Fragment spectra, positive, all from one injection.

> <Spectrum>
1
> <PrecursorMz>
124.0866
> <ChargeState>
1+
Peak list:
m_z 42.0342 | h 79 | label C2H4N+
m_z 43.0300 | h 6
m_z 59.0602 | h 2
m_z 66.0312 | h 3
m_z 79.0547 | h 3
m_z 81.0692 | h 4
m_z 83.0601 | h 71 | label C4H7N2+
m_z 97.0784 | h 2
m_z 107.0598 | h 9 | label C6H7N2+
m_z 124.0862 | h 100 | label C6H10N3+ (precursor)
END
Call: Ion formula C6H10N3+; adduct and structure open. Possibly formed in the source.

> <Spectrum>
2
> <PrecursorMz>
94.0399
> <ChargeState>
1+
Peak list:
m_z 40.0175 | h 12 | label C2H2N+
m_z 41.0401 | h 3
m_z 43.0287 | h 4
m_z 52.0188 | h 20 | label C3H2N+
m_z 67.0292 | h 100 | label C3H3N2+
m_z 94.0389 | h 50 | label C4H4N3+ (precursor)
END
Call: Ion C4H4N3+, likely [M+H]+ of C4H3N3; structure open.
Structure candidates for C4H3N3 [M+H]+, most likely first: 1H-imidazole-5-carbonitrile, N#Cc1cnc[nH]1, p=0.08; 2-(aminomethylidene)propanedinitrile, N#CC(C#N)=CN, p=0.07; other, p=0.85

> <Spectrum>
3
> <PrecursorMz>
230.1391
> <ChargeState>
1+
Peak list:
m_z 42.0344 | h 12 | label C2H4N+
m_z 57.0705 | h 4 | label C4H9+
m_z 58.0660 | h 3 | label C3H8N+
m_z 59.0600 | h 6 | label C2H7N2+
m_z 72.0740 | h 3
m_z 82.0648 | h 19 | label C5H8N+
m_z 85.0644 | h 4
m_z 107.0588 | h 9
m_z 124.0866 | h 62 | label C6H10N3+
m_z 148.0875 | h 17 | label C8H10N3+
m_z 149.0784 | h 3
m_z 153.0876 | h 3
m_z 189.1124 | h 10 | label C10H13N4+
m_z 230.1384 | h 100 | label C12H16N5+ (precursor)
END
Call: Ion formula C12H16N5+; adduct and structure open. Class: Diazines.

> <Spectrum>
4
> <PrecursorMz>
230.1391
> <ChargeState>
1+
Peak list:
m_z 42.0345 | h 11 | label C2H4N+
m_z 58.0660 | h 4 | label C3H8N+
m_z 62.0602 | h 3
m_z 71.0843 | h 3
m_z 82.0643 | h 5 | label C5H8N+
m_z 107.0604 | h 7 | label C6H7N2+
m_z 124.0862 | h 23 | label C6H10N3+
m_z 131.0580 | h 3
m_z 148.0633 | h 1
m_z 148.0874 | h 3 | label C8H10N3+
m_z 149.0813 | h 8 | label C7H9N4+
m_z 188.1634 | h 3
m_z 189.1095 | h 2
m_z 230.1387 | h 100 | label C12H16N5+ (precursor)
END
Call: Ion formula C12H16N5+; adduct and structure open.

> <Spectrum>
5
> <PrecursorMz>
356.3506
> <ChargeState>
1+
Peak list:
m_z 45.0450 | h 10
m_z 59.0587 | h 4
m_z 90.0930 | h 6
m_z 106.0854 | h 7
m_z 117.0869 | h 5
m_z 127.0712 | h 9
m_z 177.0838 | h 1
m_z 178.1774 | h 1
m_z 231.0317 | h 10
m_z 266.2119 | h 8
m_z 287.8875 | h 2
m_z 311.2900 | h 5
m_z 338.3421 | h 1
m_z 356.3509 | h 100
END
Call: No annotation.

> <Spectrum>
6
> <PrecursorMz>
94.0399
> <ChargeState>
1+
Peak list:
m_z 40.0184 | h 63 | label C2H2N+
m_z 52.0186 | h 10 | label C3H2N+
m_z 67.0294 | h 100 | label C3H3N2+
m_z 94.0396 | h 27 | label C4H4N3+ (precursor)
END
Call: Ion C4H4N3+, likely [M+H]+ of C4H3N3; structure open.
Structure candidates for C4H3N3 [M+H]+, most likely first: 1H-imidazole-5-carbonitrile, N#Cc1cnc[nH]1, p=0.08; 2-(aminomethylidene)propanedinitrile, N#CC(C#N)=CN, p=0.07; other, p=0.85

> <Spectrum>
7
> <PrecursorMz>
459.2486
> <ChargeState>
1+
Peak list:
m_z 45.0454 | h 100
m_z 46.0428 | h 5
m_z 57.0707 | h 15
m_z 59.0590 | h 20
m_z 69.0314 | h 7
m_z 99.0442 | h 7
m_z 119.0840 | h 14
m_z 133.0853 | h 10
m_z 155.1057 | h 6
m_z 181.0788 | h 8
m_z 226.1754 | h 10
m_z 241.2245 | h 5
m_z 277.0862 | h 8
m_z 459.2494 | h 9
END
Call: No confident match or formula.

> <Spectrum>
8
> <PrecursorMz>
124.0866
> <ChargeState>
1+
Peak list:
m_z 42.0340 | h 57 | label C2H4N+
m_z 43.0291 | h 2
m_z 44.0242 | h 2
m_z 51.0226 | h 2
m_z 66.0339 | h 9 | label C4H4N+
m_z 82.0447 | h 2
m_z 83.0606 | h 40 | label C4H7N2+
m_z 107.0602 | h 9 | label C6H7N2+
m_z 124.0869 | h 100 | label C6H10N3+ (precursor)
END
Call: Ion formula C6H10N3+; adduct and structure open. Possibly formed in the source.

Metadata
Species: Homo sapiens
Mass spectrometer: 6545 Q-TOF LC/MS
Dataset: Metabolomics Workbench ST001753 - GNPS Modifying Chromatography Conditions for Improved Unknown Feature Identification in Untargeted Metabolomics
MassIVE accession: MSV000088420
